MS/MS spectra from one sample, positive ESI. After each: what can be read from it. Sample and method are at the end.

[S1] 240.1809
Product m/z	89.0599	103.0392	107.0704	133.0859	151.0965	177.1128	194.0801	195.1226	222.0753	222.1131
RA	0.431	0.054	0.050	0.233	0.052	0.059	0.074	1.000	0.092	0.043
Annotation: C10H26NO5+; most likely C10H22O5 as [M+NH4]+. No structure assigned. Class: Organooxygen compounds. Estimated probability 0.93. RT 2.2 min.
Chance of each structure for C10H22O5 [M+NH4]+: 3,6,9,12-Tetraoxatetradecan-1-ol, CCOCCOCCOCCOCCO (0.41) | other (0.59)
Fragment ions: m/z 195.1226 C8H19O5+ | m/z 177.1128 C8H17O4+ | m/z 151.0965 C6H15O4+ | m/z 107.0704 C4H11O3+ | m/z 103.0392 C4H7O3+ | m/z 89.0599 C4H9O2+

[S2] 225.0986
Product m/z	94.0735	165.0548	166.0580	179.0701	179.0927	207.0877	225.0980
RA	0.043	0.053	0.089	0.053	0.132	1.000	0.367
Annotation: C9H13N4O3+; most likely C9H12N4O3 as [M+H]+. No structure assigned. Estimated probability 0.98. RT 2.5 min.
Fragment ions: m/z 225.0980 C9H13N4O3+ precursor | m/z 207.0877 C9H11N4O2+ | m/z 179.0927 C8H11N4O+

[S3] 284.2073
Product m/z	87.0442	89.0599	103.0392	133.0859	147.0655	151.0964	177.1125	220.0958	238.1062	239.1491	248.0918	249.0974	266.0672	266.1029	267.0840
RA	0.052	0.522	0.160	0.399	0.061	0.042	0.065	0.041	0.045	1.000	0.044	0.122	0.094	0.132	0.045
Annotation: C12H30NO6+; most likely C12H26O6 as [M+NH4]+. No structure assigned. Class: Organooxygen compounds. Estimated probability 0.90. RT 2.7 min.
Chance of each structure for C12H26O6 [M+NH4]+: 3,6,9,12,15-Pentaoxaheptadecan-1-ol, CCOCCOCCOCCOCCOCCO (0.41) | other (0.59)
Fragment ions: m/z 239.1491 C10H23O6+ | m/z 151.0964 C6H15O4+ | m/z 147.0655 C6H11O4+ | m/z 133.0859 C6H13O3+ | m/z 103.0392 C4H7O3+ | m/z 89.0599 C4H9O2+ | m/z 87.0442 C4H7O2+

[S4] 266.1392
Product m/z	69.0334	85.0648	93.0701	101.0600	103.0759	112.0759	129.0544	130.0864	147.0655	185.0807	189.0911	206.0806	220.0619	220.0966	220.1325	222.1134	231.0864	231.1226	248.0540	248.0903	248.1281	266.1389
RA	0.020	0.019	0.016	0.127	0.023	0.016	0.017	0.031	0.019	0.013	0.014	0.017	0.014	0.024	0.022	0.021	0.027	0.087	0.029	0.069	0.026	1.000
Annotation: Ion formula C14H20NO4+; adduct and structure open. Estimated probability 0.95. RT 2.7 min.
Fragment ions: m/z 266.1389 C14H20NO4+ precursor | m/z 248.1281 C14H18NO3+ | m/z 222.1134 C12H16NO3+ | m/z 220.1325 C13H18NO2+ | m/z 220.0966 C12H14NO3+ | m/z 206.0806 C11H12NO3+ | m/z 189.0911 C12H13O2+ | m/z 185.0807 C9H13O4+ | m/z 147.0655 C6H11O4+ | m/z 130.0864 C6H12NO2+ | m/z 129.0544 C6H9O3+ | m/z 112.0759 C6H10NO+ | m/z 103.0759 C5H11O2+ | m/z 101.0600 C5H9O2+ | m/z 93.0701 C7H9+ | m/z 85.0648 C5H9O+ | m/z 69.0334 C4H5O+

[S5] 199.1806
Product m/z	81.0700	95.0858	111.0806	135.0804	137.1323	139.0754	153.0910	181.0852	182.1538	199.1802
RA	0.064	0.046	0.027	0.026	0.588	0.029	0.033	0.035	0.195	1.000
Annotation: Ion formula C11H23N2O+; adduct and structure open. Estimated probability 1.00. RT 2.7 min.
Fragment ions: m/z 199.1802 C11H23N2O+ precursor | m/z 182.1538 C11H20NO+ | m/z 137.1323 C10H17+ | m/z 111.0806 C7H11O+ | m/z 95.0858 C7H11+ | m/z 81.0700 C6H9+

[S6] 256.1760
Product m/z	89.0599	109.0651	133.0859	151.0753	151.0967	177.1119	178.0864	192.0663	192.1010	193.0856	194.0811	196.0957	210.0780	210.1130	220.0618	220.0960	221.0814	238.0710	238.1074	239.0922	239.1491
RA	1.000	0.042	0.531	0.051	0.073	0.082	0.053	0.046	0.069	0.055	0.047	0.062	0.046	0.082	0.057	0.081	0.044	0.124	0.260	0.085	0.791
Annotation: Ion formula C10H26NO6+; adduct and structure open. Another ion of the same compound would help confirm this. Estimated probability 0.97. RT 2.8 min.
Fragment ions: m/z 239.1491 C10H23O6+ | m/z 177.1119 C8H17O4+ | m/z 151.0967 C6H15O4+ | m/z 133.0859 C6H13O3+ | m/z 109.0651 C7H9O+ | m/z 89.0599 C4H9O2+

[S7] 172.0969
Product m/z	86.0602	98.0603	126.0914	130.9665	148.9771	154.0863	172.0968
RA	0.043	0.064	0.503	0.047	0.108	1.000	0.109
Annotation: C8H14NO3+; most likely C8H13NO3 as [M+H]+. No structure assigned. Estimated probability 0.86. RT 2.8 min.
Fragment ions: m/z 172.0968 C8H14NO3+ precursor | m/z 154.0863 C8H12NO2+ | m/z 126.0914 C7H12NO+ | m/z 98.0603 C5H8NO+ | m/z 86.0602 C4H8NO+

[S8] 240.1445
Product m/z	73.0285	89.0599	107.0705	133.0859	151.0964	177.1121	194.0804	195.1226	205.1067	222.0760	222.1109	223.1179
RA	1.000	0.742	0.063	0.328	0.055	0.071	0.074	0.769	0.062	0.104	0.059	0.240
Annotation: Ion formula C9H22NO6+; adduct and structure open. Class: Carboxylic acids and derivatives. Estimated probability 1.00. RT 2.9 min.
Fragment ions: m/z 223.1179 C9H19O6+ | m/z 205.1067 C9H17O5+ | m/z 195.1226 C8H19O5+ | m/z 177.1121 C8H17O4+ | m/z 151.0964 C6H15O4+ | m/z 133.0859 C6H13O3+ | m/z 107.0705 C4H11O3+ | m/z 89.0599 C4H9O2+ | m/z 73.0285 C3H5O2+

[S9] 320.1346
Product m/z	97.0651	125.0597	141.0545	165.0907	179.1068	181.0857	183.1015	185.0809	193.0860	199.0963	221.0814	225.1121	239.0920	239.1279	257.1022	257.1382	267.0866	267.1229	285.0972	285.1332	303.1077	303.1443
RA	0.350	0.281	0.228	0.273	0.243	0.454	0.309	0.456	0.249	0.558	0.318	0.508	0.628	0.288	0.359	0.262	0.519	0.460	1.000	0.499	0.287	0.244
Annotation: C13H22NO8+; most likely C13H18O8 as [M+NH4]+. No structure assigned. Estimated probability 0.86. RT 3.0 min.
Fragment ions: m/z 303.1077 C13H19O8+ | m/z 285.0972 C13H17O7+ | m/z 267.0866 C13H15O6+ | m/z 257.1022 C12H17O6+ | m/z 239.0920 C12H15O5+ | m/z 225.1121 C12H17O4+ | m/z 221.0814 C12H13O4+ | m/z 199.0963 C10H15O4+ | m/z 193.0860 C11H13O3+ | m/z 185.0809 C9H13O4+ | m/z 183.1015 C10H15O3+ | m/z 181.0857 C10H13O3+ | m/z 179.1068 C11H15O2+ | m/z 165.0907 C10H13O2+ | m/z 141.0545 C7H9O3+ | m/z 125.0597 C7H9O2+ | m/z 97.0651 C6H9O+

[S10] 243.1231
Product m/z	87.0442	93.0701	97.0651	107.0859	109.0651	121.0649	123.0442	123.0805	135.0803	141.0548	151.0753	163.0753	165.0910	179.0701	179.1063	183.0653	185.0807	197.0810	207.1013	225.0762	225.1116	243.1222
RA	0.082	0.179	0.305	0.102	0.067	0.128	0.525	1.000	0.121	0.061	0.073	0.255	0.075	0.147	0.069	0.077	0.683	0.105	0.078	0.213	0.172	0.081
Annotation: C12H19O5+; most likely C12H18O5 as [M+H]+. No structure assigned. Estimated probability 0.83. RT 3.2 min.
Fragment ions: m/z 243.1222 C12H19O5+ precursor | m/z 225.1116 C12H17O4+ | m/z 207.1013 C12H15O3+ | m/z 197.0810 C10H13O4+ | m/z 185.0807 C9H13O4+ | m/z 183.0653 C9H11O4+ | m/z 179.1063 C11H15O2+ | m/z 179.0701 C10H11O3+ | m/z 165.0910 C10H13O2+ | m/z 163.0753 C10H11O2+ | m/z 151.0753 C9H11O2+ | m/z 141.0548 C7H9O3+ | m/z 135.0803 C9H11O+ | m/z 123.0805 C8H11O+ | m/z 123.0442 C7H7O2+ | m/z 121.0649 C8H9O+ | m/z 109.0651 C7H9O+ | m/z 107.0859 C8H11+ | m/z 97.0651 C6H9O+ | m/z 93.0701 C7H9+ | m/z 87.0442 C4H7O2+

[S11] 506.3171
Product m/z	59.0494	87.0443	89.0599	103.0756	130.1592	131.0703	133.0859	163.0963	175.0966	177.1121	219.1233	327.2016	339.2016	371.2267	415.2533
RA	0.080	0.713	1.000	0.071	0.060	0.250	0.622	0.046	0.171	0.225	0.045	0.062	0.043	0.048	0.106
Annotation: C21H48NO12+; most likely C21H44O12 as [M+NH4]+. No structure assigned. Class: Organooxygen compounds. Estimated probability 0.95. RT 3.4 min.
Fragment ions: m/z 415.2533 C18H39O10+ | m/z 371.2267 C16H35O9+ | m/z 327.2016 C14H31O8+ | m/z 219.1233 C10H19O5+ | m/z 177.1121 C8H17O4+ | m/z 175.0966 C8H15O4+ | m/z 163.0963 C7H15O4+ | m/z 133.0859 C6H13O3+ | m/z 131.0703 C6H11O3+ | m/z 103.0756 C5H11O2+ | m/z 89.0599 C4H9O2+ | m/z 87.0443 C4H7O2+ | m/z 59.0494 C3H7O+

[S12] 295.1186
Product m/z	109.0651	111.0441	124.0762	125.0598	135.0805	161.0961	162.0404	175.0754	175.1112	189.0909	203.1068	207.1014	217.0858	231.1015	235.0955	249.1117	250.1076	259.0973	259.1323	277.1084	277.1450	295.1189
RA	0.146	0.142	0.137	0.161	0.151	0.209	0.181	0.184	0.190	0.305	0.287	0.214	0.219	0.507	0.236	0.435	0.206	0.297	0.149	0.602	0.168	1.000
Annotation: Ion formula C15H19O6+; adduct and structure open. Estimated probability 0.99. RT 3.4 min.
Fragment ions: m/z 295.1189 C15H19O6+ precursor | m/z 277.1084 C15H17O5+ | m/z 259.0973 C15H15O4+ | m/z 249.1117 C14H17O4+ | m/z 235.0955 C13H15O4+ | m/z 231.1015 C14H15O3+ | m/z 217.0858 C13H13O3+ | m/z 207.1014 C12H15O3+ | m/z 203.1068 C13H15O2+ | m/z 189.0909 C12H13O2+ | m/z 175.1112 C12H15O+ | m/z 175.0754 C11H11O2+ | m/z 161.0961 C11H13O+ | m/z 135.0805 C9H11O+ | m/z 125.0598 C7H9O2+ | m/z 111.0441 C6H7O2+ | m/z 109.0651 C7H9O+

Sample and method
Study organism: Cyanobacteria
MS platform: Q Exactive
Preparation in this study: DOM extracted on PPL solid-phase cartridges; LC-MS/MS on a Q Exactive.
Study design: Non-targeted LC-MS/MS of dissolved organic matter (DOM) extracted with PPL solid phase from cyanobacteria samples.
Extract: PPL solid phase extraction
Material: dissolved organic matter PPL extract
Study: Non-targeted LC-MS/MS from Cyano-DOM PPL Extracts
